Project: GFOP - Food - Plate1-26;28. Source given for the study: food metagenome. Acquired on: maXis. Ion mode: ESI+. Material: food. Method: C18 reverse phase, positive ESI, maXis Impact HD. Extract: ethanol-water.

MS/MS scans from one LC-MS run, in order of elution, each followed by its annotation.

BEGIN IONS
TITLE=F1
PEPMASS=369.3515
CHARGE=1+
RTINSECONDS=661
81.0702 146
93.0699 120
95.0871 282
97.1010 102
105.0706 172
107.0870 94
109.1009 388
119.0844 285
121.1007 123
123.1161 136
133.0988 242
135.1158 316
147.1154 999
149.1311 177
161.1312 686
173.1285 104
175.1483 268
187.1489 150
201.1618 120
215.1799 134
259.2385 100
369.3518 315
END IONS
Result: Peaks explained: 161.1312 C12H17+, 149.1311 C11H17+, 147.1154 C11H15+, 135.1158 C10H15+, 119.0844 C9H11+, 109.1009 C8H13+. Composition C27H45+; not identified further.

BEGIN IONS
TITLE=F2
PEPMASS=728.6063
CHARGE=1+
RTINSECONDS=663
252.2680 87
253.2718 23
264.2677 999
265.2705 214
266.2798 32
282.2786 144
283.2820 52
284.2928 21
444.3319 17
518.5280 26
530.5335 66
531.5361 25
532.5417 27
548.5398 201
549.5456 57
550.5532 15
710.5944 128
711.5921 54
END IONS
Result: Head-group and chain ions give hexosylceramide: HexCer 18:1;O2/18:0, C42H81NO8, [M+H]+.

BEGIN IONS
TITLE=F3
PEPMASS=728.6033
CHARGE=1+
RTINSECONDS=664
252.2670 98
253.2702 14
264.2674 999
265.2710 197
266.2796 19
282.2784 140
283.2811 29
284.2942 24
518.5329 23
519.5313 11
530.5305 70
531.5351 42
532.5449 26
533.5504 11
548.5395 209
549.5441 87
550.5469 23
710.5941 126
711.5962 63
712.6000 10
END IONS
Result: Fragments are those of a hexosylceramide. Mass fits HexCer 18:1;O2/18:0, C42H81NO8, as [M+H]+.

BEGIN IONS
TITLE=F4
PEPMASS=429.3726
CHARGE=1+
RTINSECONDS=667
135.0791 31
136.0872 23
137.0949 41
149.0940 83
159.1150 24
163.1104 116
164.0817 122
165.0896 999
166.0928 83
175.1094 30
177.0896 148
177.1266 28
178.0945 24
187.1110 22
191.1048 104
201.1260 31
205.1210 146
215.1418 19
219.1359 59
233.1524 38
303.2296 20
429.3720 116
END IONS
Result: Composition C29H49O2+; not identified further.

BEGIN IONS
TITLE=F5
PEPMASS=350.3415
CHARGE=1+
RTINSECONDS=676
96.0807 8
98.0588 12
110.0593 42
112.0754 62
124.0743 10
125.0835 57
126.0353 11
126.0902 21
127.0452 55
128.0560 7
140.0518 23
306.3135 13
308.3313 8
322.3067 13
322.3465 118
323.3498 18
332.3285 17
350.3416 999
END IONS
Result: Fragment formulas: 332.3285 C23H42N+, 322.3465 C22H44N+, 306.3135 C21H40N+, 126.0902 C7H12NO+, 112.0754 C6H10NO+, 110.0593 C6H8NO+. Composition C23H44NO+; not identified further.
